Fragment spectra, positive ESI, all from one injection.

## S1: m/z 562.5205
(81.0720 7);(252.2664 11) C17H34N+;(253.2652 6);(264.2679 100) C18H34N+;
(265.2708 24);(282.2784 19) C18H36NO+;(298.2753 6);(299.3091 7);
(309.3260 6);(310.3135 13);(327.3375 7);(526.5019 13);
(527.5060 8);(544.5092 77) C36H66NO2+;(545.5101 37);(559.3804 24);
(560.3875 17);(560.5278 6)
Result: [M+H]+ of Cer 18:1;O2/18:2, C36H67NO3 (rule-based lipid annotation). Retention time: 9.5 min.

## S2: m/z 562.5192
(252.2670 10) C17H34N+;(253.2734 5);(262.2584 2);(264.0678 3);
(264.2676 100) C18H34N+;(265.2695 15);(266.2735 3);(282.2796 24) C18H36NO+;
(299.2993 2);(309.3308 4);(310.3074 5) C20H40NO+;(526.4944 6) C36H64NO+;
(527.5020 5);(544.5078 91) C36H66NO2+;(545.5141 40);(546.5164 12);
(559.3837 10);(560.3865 7)
Result: Cer 18:1;O2/18:2, C36H67NO3, [M+H]+; ceramide by its class-specific fragments. Double-bond positions are not determined. Retention time: 9.5 min.

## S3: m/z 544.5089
(123.1143 7);(129.0694 5) C10H9+;(151.1448 6);(227.2077 8);
(252.2661 16) C17H34N+;(264.2691 100) C18H34N+;(265.2678 17);(266.2717 5);
(282.2812 17);(287.0254 6);(319.2711 7);(377.8470 9);
(411.1579 7);(418.9848 10);(524.5202 12);(526.4911 13);
(542.5140 6);(544.5103 74) precursor
Result: Composition C36H66NO2+; not identified further. Class: Sphingolipids. (p = 0.94). Retention time: 9.5 min.

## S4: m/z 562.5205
(252.2664 9) C17H34N+;(253.2721 4);(262.2555 4);(264.2687 100) C18H34N+;
(265.2710 15);(281.2902 3);(282.2778 23) C18H36NO+;(283.2794 3);
(310.3118 7);(526.5048 7);(527.5068 5);(544.4476 3);
(544.5098 90) C36H66NO2+;(545.5106 34);(546.5195 8);(559.3753 10);
(559.4980 3);(560.3901 3)
Result: Lipid: Cer 18:1;O2/18:2 (C36H67NO3, [M+H]+). Retention time: 9.5 min.

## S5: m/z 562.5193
(198.2227 2);(252.2661 8) C17H34N+;(262.2530 3);(264.2680 100) C18H34N+;
(265.2712 14);(266.2753 3);(281.2967 3);(282.2763 18) C18H36NO+;
(283.2826 6);(310.3145 6);(526.4994 9) C36H64NO+;(527.4954 3);
(544.5079 79) C36H66NO2+;(545.5161 27) C36H67NO2+•;(546.5131 6);(559.3757 10);
(559.4390 3);(560.3790 7)
Result: Lipid: Cer 18:1;O2/18:2 (C36H67NO3, [M+H]+). Double-bond positions are not determined. Retention time: 9.5 min.

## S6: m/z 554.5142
(124.0831 7);(236.2322 5);(247.2426 9) C18H31+;(252.2640 14);
(253.2732 9);(263.7329 5);(264.2675 100) C18H34N+;(265.2713 9);
(266.2737 5);(282.2810 25);(506.4850 9);(509.4073 7);
(518.4920 26) C34H64NO2+;(519.5009 10);(536.5023 90) C34H66NO3+;(537.5068 25);
(538.5176 22);(551.3533 6)
Result: Ion C34H68NO4+, likely [M+H]+ of C34H67NO4; structure open. Class: Organooxygen compounds. (p = 0.97). Retention time: 9.5 min.

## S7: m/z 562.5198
(130.1297 4);(252.2670 8) C17H34N+;(262.2497 4);(264.2679 100) C18H34N+;
(265.2738 14);(266.2706 4);(279.2341 3);(282.2781 27) C18H36NO+;
(310.3095 19) C20H40NO+;(327.3354 7);(515.3102 4);(526.5032 11);
(544.5109 58);(545.5143 16);(552.5315 4);(559.3798 21);
(560.3808 16);(560.5363 5)
Result: [M+H]+ of Cer 18:1;O2/18:2, C36H67NO3 (rule-based lipid annotation). Retention time: 9.5 min.

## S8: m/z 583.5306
(95.0877 7);(153.1268 10) C10H17O+;(163.1467 12) C12H19+;(171.1371 6) C10H19O2+;
(199.1647 6);(227.1958 14);(247.2452 8);(265.2513 38) C18H33O+;
(266.2537 7);(267.2625 7);(283.2631 100) C18H35O2+;(284.2649 32);
(299.2601 28);(300.2642 9);(306.2791 11);(529.4940 17) C36H65O2+;
(547.5107 7);(581.4721 7)
Result: Ion C36H71O5+, likely [M+H]+ of C36H70O5; structure open. Class: Fatty Acyls. (p = 0.93). Retention time: 9.5 min.
Structure candidates for C36H70O5 [M+H]+, most likely first: 12-(12-hydroxyoctadecanoyloxy)octadecanoic acid, CCCCCCC(O)CCCCCCCCCCC(=O)OC(CCCCCC)CCCCCCCCCCC(=O)O, p=13% | 12-(7-hydroxyoctadecanoyloxy)octadecanoic acid, CCCCCCCCCCCC(O)CCCCCC(=O)OC(CCCCCC)CCCCCCCCCCC(=O)O, p=6% | not listed, p=81%

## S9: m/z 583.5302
(111.1190 12);(125.0962 7) C8H13O+;(135.1163 6) C10H15+;(139.1101 6) C9H15O+;
(153.1275 9) C10H17O+;(155.1784 8) C11H23+;(195.1722 8) C13H23O+;(209.1854 5);
(247.2406 24) C18H31+;(265.2504 50) C18H33O+;(281.2454 5) C18H33O2+;(283.2631 100) C18H35O2+;
(284.2660 19);(299.2569 15) C18H35O3+;(301.2128 5);(306.2722 6);
(529.5024 9);(547.5093 9) C36H67O3+
Result: Ion C36H71O5+, likely [M+H]+ of C36H70O5; structure open. Class: Fatty Acyls. (p = 0.92). Retention time: 9.6 min.
Structure candidates for C36H70O5 [M+H]+, most likely first: 12-(12-hydroxyoctadecanoyloxy)octadecanoic acid, CCCCCCC(O)CCCCCCCCCCC(=O)OC(CCCCCC)CCCCCCCCCCC(=O)O, p=13% | 12-(7-hydroxyoctadecanoyloxy)octadecanoic acid, CCCCCCCCCCCC(O)CCCCCC(=O)OC(CCCCCC)CCCCCCCCCCC(=O)O, p=6% | not listed, p=81%

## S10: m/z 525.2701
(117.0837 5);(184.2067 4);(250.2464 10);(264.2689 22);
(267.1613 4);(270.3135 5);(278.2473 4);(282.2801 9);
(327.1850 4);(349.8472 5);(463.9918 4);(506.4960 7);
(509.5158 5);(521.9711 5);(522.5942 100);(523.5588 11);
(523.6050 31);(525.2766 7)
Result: Not annotated. Retention time: 9.6 min.

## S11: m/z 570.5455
(251.2308 2);(266.2828 9) C18H36N+;(267.2827 2);(268.2646 7);
(280.3014 4);(284.2929 20) C18H38NO+;(285.2937 4);(302.3052 7) C18H40NO2+;
(534.5179 5);(535.5276 2);(552.5335 44) C35H70NO3+;(553.5386 14);
(554.5388 3);(554.5741 3);(567.4584 3);(568.4451 3);
(568.5578 3);(570.5460 100) precursor
Result: Lipid Cer 35:0;O3 (C35H71NO4, [M+H]+); chains and positions are not fixed. (p = 0.94). Retention time: 9.6 min.

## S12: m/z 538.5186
(101.0621 12);(193.1971 11);(201.7888 8);(253.2682 10);
(264.2394 14);(264.2690 100) C18H34N+;(265.2747 22);(281.2909 13);
(282.2807 64);(383.8120 10);(445.2826 8);(479.3271 14);
(481.3443 10);(489.7507 9);(520.5074 83) C34H66NO2+;(521.5172 52);
(536.4755 9);(536.5892 37)
Result: [M+H]+ of Cer 18:1;O2/16:0, C34H67NO3 (rule-based lipid annotation). Retention time: 9.9 min.

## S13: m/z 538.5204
(121.1030 3);(202.2369 2);(252.2666 18) C17H34N+;(256.2751 2);
(264.2674 100) C18H34N+;(265.2715 17);(266.2720 4);(281.2960 3);
(282.2772 15) C18H36NO+;(283.2831 3);(479.3392 2);(490.4936 3);
(502.5012 7);(503.5042 3);(520.5091 77) C34H66NO2+;(521.5089 34);
(522.5084 3);(536.5665 6)
Result: Lipid: Cer 18:1;O2/16:0 (C34H67NO3, [M+H]+). Retention time: 9.9 min.

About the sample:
Sample origin: Homo sapiens
Acquired on: maXis impact HD
Study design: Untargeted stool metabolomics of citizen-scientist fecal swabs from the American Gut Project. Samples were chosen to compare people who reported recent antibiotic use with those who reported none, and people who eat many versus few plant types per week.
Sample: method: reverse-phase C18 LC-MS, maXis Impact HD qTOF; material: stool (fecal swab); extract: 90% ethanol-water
Dataset: American Gut Phase 1 - Metabolomics
Tags: human, stool, fecal, metabolome
